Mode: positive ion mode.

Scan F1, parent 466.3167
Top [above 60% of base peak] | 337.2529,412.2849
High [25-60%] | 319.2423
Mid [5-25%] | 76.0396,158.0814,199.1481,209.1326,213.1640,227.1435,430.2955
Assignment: Main product ions: 412.2849 C26H38NO3+, 337.2529 C24H33O+, 319.2423 C24H31+. Putatively glycocholic acid (C26H43NO6, [M+H]+): CC(CCC(=O)NCC(=O)O)C1CCC2C3C(O)CC4CC(O)CCC4(C)C3CC(O)C12C. Compound class: Lipids and lipid-like molecules / Steroids and steroid derivatives. tR 3.3 min.

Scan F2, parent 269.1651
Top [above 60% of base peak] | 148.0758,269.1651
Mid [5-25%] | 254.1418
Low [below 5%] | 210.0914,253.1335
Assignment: Assigned ions: 210.0914 C14H12NO+, 148.0758 C9H10NO+. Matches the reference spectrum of Michler`s ketone. Formula C17H20N2O, ion [M+H]+, structure CN(C)c1ccc(C(=O)c2ccc(N(C)C)cc2)cc1. Belongs to Benzenoids > Benzene and substituted derivatives. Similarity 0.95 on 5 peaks. tR 4.5 min.

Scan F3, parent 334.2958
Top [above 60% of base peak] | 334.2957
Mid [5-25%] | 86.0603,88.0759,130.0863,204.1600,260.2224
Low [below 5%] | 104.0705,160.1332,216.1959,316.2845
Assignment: Main product ions: 260.2224 C14H30NO3+, 88.0759 C4H10NO+. Likely formula C18H39NO4 ([M+H]+, ion C18H40NO4+). tR 4.2 min.

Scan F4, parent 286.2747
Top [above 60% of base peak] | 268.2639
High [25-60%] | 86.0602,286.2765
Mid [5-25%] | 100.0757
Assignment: Assigned ions: 268.2639 C17H34NO+, 86.0602 C4H8NO+. Likely formula C17H35NO2 ([M+H]+, ion C17H36NO2+). tR 4.3 min.

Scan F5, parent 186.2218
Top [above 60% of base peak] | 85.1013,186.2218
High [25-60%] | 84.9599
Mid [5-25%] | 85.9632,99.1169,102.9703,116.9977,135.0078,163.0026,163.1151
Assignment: Peaks explained: 99.1169 C7H15+, 85.1013 C6H13+. Ion formula C12H28N+; adduct and structure open. tR 3.6 min.

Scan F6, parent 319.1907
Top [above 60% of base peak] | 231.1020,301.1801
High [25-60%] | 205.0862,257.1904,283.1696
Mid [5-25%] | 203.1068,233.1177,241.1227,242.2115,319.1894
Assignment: Fragments: 301.1801 C19H25O3+, 283.1696 C19H23O2+, 257.1904 C18H25O+, 231.1020 C14H15O3+, 205.0862 C12H13O3+, 203.1068 C13H15O2+. Likely formula C19H26O4 ([M+H]+, ion C19H27O4+). tR 4.3 min.

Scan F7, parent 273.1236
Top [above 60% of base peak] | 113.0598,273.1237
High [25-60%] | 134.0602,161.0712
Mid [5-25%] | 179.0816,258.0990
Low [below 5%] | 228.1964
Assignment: Best ion formula, uncertain: C15H17N2O3+. tR 3.8 min.

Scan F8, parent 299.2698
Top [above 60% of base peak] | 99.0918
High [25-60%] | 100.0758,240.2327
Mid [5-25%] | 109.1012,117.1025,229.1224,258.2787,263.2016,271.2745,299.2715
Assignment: Fragments: 271.2745 C16H35N2O+, 240.2327 C15H30NO+, 117.1025 C5H13N2O+, 109.1012 C8H13+, 100.0758 C5H10NO+, 99.0918 C5H11N2+. Likely formula C17H34N2O2 ([M+H]+, ion C17H35N2O2+). tR 4.6 min.
Chance of each structure for C17H34N2O2 [M+H]+: CCCCCCCCCCCC(=O)NCCCN(C)C=O (in silico) (0.08); CCCCCCCCCCCC(=O)NCCCCNC=O (in silico) (0.03); something else (0.89)

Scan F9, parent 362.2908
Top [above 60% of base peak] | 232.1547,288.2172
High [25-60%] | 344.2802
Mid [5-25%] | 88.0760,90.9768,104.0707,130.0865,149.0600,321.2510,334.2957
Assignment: Fragment formulas: 288.2172 C15H30NO4+, 232.1547 C11H22NO4+. Likely formula C19H39NO5 ([M+H]+, ion C19H40NO5+). tR 4.7 min.

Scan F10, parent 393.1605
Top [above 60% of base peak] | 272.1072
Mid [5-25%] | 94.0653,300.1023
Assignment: Peaks explained: 300.1023 C20H14NO2+, 272.1072 C19H14NO+, 94.0653 C6H8N+. Best ion formula, uncertain: C26H21N2O2+. tR 4.9 min.
Chance of each structure for C26H20N2O2 [M+H]+: N-phenyl-2-[2-(phenylcarbamoyl)phenyl]benzamide, O=C(Nc1ccccc1)c1ccccc1-c1ccccc1C(=O)Nc1ccccc1 (0.07); O=C(NC(c1c(O)ccc2ccccc12)c1c[nH]c2ccccc12)c1ccccc1 (0.03); something else (0.90)

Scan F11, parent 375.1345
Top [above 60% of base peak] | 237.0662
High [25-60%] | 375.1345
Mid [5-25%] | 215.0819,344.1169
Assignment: Fragments: 237.0662 C14H9N2O2+, 215.0819 C12H11N2O2+. Likely formula C22H18N2O4 ([M+H]+, ion C22H19N2O4+). tR 4.3 min.

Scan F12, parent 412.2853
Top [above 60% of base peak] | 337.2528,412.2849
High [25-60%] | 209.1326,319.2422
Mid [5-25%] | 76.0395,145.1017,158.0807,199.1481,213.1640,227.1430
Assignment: Main product ions: 337.2528 C24H33O+, 319.2422 C24H31+. Ion formula C26H38NO3+; adduct and structure open. Likely class: Steroids and steroid derivatives. tR 3.3 min.

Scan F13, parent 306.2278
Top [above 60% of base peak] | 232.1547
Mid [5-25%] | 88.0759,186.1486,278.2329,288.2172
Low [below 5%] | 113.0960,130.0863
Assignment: Peaks explained: 288.2172 C15H30NO4+, 278.2329 C14H32NO4+, 232.1547 C11H22NO4+, 186.1486 C10H20NO2+, 130.0863 C6H12NO2+, 88.0759 C4H10NO+. Likely formula C15H31NO5 ([M+H]+, ion C15H32NO5+). Likely class: Organooxygen compounds. tR 3.5 min.
Chance of each structure for C15H31NO5 [M+H]+: CCCCOCC(O)CN(C=O)CC(O)COCCCC (in silico) (0.16); something else (0.84)

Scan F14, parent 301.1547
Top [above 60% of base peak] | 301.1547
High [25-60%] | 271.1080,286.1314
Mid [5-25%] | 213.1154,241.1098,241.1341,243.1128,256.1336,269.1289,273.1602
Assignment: Main product ions: 271.1080 C15H15N2O3+, 241.1341 C15H17N2O+. Likely formula C17H20N2O3 ([M+H]+, ion C17H21N2O3+). tR 3.8 min.

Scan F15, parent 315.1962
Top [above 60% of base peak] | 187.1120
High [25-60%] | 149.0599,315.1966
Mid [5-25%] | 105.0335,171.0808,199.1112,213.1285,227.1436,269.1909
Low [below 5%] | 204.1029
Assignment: Fragment formulas: 269.1909 C19H25O+, 227.1436 C16H19O+, 213.1285 C15H17O+, 199.1112 C14H15O+, 187.1120 C13H15O+, 171.0808 C12H11O+. Level 3: C20H26O3 | [M+H]+ | 1,4a-dimethyl-9-oxo-7-propan-2-yl-3,4,10,10a-tetrahydro-2H-phenanthrene-1-carboxylic acid or isomer | CC(C)c1ccc2c(c1)C(=O)CC1C(C)(C(=O)O)CCCC21C. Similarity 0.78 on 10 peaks. tR 4.8 min.

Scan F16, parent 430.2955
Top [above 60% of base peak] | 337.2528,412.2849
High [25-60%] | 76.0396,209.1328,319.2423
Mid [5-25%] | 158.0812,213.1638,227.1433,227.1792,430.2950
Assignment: The precursor loses H2O (water) to 412.2849. Level 2: glycocholic acid | C26H43NO6 | [M+H-2H2O]+ | C1(O)CC2CC(O)CCC2(C)C2CC(O)C3(C)C(C(C)CCC(=O)NCC(=O)O)CCC3C12. tR 3.3 min.

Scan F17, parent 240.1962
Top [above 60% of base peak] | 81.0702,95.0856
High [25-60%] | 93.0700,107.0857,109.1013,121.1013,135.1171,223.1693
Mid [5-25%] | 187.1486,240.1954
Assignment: Assigned ions: 107.0857 C8H11+, 95.0856 C7H11+, 81.0702 C6H9+. Ion formula C14H26NO2+; adduct and structure open. tR 4.1 min.

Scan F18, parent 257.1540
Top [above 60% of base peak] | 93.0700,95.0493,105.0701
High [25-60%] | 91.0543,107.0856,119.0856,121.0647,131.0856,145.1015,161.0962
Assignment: Peaks explained: 105.0701 C8H9+, 93.0700 C7H9+. Ion formula C17H21O2+; adduct and structure open. tR 4.7 min.

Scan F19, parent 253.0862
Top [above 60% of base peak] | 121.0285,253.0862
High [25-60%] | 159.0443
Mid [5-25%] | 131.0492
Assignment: Assigned ions: 159.0443 C10H7O2+, 121.0285 C7H5O2+. Ion formula C16H13O3+; adduct and structure open. Likely class: Benzene and substituted derivatives. tR 3.9 min.

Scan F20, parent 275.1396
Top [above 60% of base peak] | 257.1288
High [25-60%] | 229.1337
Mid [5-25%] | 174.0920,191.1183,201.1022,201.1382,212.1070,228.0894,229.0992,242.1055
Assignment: Fragments: 257.1288 C15H17N2O2+, 229.1337 C14H17N2O+. Likely formula C15H18N2O3 ([M+H]+, ion C15H19N2O3+). tR 3.2 min.

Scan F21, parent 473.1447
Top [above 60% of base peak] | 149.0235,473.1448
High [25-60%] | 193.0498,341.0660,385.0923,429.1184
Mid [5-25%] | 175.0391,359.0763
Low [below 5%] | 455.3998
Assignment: Peaks explained: 429.1184 C22H21O9+, 385.0923 C20H17O8+, 359.0763 C18H15O8+, 341.0660 C18H13O7+, 193.0498 C10H9O4+, 149.0235 C8H5O3+. Ion formula C24H25O10+; adduct and structure open. Likely class: Carboxylic acids and derivatives. tR 4.0 min.

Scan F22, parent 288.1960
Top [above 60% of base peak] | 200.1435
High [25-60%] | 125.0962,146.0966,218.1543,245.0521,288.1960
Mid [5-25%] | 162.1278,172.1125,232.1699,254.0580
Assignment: Fragments: 218.1543 C14H20NO+, 200.1435 C14H18N+. Ion formula C18H26NO2+; adduct and structure open. tR 4.5 min.

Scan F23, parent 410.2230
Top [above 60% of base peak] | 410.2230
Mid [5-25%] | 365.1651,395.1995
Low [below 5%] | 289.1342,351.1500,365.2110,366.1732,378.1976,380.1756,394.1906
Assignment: Main product ions: 394.1906 C26H24N3O+, 380.1756 C25H22N3O+, 365.1651 C25H21N2O+, 289.1342 C19H17N2O+. Best ion formula, uncertain: C27H28N3O+. tR 3.4 min.

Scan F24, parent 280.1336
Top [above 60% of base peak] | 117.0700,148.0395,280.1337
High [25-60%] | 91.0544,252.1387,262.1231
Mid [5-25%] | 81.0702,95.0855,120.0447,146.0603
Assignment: Main product ions: 252.1387 C17H18NO+, 148.0395 C8H6NO2+, 117.0700 C9H9+, 91.0544 C7H7+. Ion formula C18H18NO2+; adduct and structure open. tR 4.8 min.

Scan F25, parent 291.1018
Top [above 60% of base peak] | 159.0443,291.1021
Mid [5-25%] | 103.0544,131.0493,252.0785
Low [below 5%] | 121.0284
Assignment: Fragment formulas: 159.0443 C10H7O2+, 131.0493 C9H7O+, 121.0284 C7H5O2+, 103.0544 C8H7+. Ion formula C19H15O3+; adduct and structure open. tR 4.6 min.

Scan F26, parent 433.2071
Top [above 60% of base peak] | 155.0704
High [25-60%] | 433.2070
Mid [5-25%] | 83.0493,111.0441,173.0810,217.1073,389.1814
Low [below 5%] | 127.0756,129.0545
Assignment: Fragments: 217.1073 C10H17O5+, 173.0810 C8H13O4+, 155.0704 C8H11O3+. Ion formula C20H33O10+; adduct and structure open. Likely class: Carboxylic acids and derivatives. tR 3.7 min.

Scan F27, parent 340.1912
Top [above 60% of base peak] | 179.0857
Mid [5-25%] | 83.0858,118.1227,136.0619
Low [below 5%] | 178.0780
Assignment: Fragment formulas: 179.0857 C14H11+, 118.1227 C6H16NO+, 83.0858 C6H11+. Ion formula C21H26NO3+; adduct and structure open. Likely class: Fluorenes. tR 4.4 min.

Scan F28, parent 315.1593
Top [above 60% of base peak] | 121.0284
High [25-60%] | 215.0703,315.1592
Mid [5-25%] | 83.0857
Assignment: Fragments: 215.0703 C13H11O3+, 121.0284 C7H5O2+, 83.0857 C6H11+. Likely formula C19H22O4 ([M+H]+, ion C19H23O4+). Likely class: Benzene and substituted derivatives. tR 3.9 min.

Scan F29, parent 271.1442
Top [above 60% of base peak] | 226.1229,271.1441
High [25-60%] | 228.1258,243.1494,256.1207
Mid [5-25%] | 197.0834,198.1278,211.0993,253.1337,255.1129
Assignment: Main product ions: 255.1129 C15H15N2O2+, 243.1494 C15H19N2O+, 226.1229 C15H16NO+, 198.1278 C14H16N+. Likely formula C16H18N2O2 ([M+H]+, ion C16H19N2O2+). tR 3.8 min.

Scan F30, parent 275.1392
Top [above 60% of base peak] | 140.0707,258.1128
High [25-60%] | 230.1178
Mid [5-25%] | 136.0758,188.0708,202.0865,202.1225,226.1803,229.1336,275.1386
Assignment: Main product ions: 258.1128 C15H16NO3+, 230.1178 C14H16NO2+, 229.1336 C14H17N2O+, 188.0708 C11H10NO2+, 140.0707 C7H10NO2+, 136.0758 C8H10NO+. Ion formula C15H19N2O3+; adduct and structure open. tR 3.6 min.

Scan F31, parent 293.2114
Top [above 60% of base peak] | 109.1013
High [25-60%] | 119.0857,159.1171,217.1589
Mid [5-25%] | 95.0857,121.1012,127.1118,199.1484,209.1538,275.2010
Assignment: Main product ions: 217.1589 C15H21O+, 199.1484 C15H19+, 159.1171 C12H15+, 127.1118 C8H15O+, 119.0857 C9H11+, 109.1013 C8H13+. Ion formula C18H29O3+; adduct and structure open. tR 4.3 min.

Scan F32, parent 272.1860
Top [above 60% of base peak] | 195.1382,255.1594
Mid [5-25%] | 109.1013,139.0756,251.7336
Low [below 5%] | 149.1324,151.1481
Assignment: Ion formula C14H26NO4+; adduct and structure open. tR 4.0 min.

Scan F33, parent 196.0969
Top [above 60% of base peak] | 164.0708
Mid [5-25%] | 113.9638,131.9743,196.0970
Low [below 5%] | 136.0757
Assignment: Likely formula C10H13NO3 ([M+H]+, ion C10H14NO3+). tR 3.8 min.

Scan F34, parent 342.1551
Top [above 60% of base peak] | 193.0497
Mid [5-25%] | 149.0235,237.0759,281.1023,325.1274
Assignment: Fragments: 281.1023 C14H17O6+, 237.0759 C12H13O5+, 193.0497 C10H9O4+, 149.0235 C8H5O3+. Likely formula C16H20O7 ([M+NH4]+, ion C16H24NO7+). tR 3.5 min.
Chance of each structure for C16H20O7 [M+NH4]+: O=C1OCCOCCOCCOCCOC(=O)c2cccc1c2 (0.27); O=C1OCCOCCOCCOCCOC(=O)c2ccccc21 (0.08); O=C1OCCOCCOCCOCCOC(=O)c2ccc1cc2 (0.04); something else (0.61)

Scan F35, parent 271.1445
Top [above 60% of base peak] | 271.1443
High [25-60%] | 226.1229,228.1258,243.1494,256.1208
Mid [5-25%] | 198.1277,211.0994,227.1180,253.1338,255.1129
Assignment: Assigned ions: 255.1129 C15H15N2O2+, 243.1494 C15H19N2O+, 226.1229 C15H16NO+, 198.1277 C14H16N+. Ion formula C16H19N2O2+; adduct and structure open. tR 4.2 min.

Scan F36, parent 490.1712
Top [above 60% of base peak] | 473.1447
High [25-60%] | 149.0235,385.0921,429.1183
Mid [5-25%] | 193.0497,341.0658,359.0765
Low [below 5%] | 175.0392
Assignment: Fragments: 473.1447 C24H25O10+, 429.1183 C22H21O9+, 385.0921 C20H17O8+, 341.0658 C18H13O7+, 193.0497 C10H9O4+, 149.0235 C8H5O3+. Likely formula C24H24O10 ([M+NH4]+, ion C24H28NO10+). Likely class: Carboxylic acids and derivatives. tR 4.0 min.
Chance of each structure for C24H24O10 [M+NH4]+: O=C1OCCOCCOC(=O)c2ccc(cc2)C(=O)OCCOCCOC(=O)c2ccc1cc2 (0.22); O=C1OCCOCCOC(=O)c2cccc(c2)C(=O)OCCOCCOC(=O)c2cccc1c2 (0.13); O=C1OCCOCCOC(=O)c2ccccc2C(=O)OCCOCCOC(=O)c2ccccc21 (0.05); something else (0.60)

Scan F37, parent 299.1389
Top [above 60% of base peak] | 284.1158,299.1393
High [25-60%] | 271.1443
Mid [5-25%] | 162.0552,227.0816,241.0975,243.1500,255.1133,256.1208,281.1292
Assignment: Fragments: 271.1443 C16H19N2O2+, 255.1133 C15H15N2O2+, 227.0816 C13H11N2O2+, 162.0552 C9H8NO2+. Likely formula C17H18N2O3 ([M+H]+, ion C17H19N2O3+). tR 4.2 min.
Chance of each structure for C17H18N2O3 [M+H]+: CCc1cc(=O)n(C)c2c3c4c(cc12)C(C)=CC(O)N4CO3 (0.06); CCc1cc(=O)n2c3c(c4c(cc13)C(C)=CC(O)N4C)OC2 (0.04); something else (0.90)

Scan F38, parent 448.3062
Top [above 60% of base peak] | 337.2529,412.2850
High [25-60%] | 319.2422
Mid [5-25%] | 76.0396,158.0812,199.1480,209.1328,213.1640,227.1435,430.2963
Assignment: C26H43NO6, seen as [M+H-H2O]+. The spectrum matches glycocholic acid, CC(CCC(=O)NCC(=O)O)C1CCC2C3C(O)CC4CC(O)CCC4(C)C3CC(O)C12C (MSI level 2). (Lipids and lipid-like molecules / Steroids and steroid derivatives). tR 3.3 min.

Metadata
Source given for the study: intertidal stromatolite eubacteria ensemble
MS platform: Q Exactive
Preparation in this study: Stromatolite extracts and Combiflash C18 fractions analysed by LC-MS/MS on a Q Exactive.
Setting: intertidal pool
Dataset: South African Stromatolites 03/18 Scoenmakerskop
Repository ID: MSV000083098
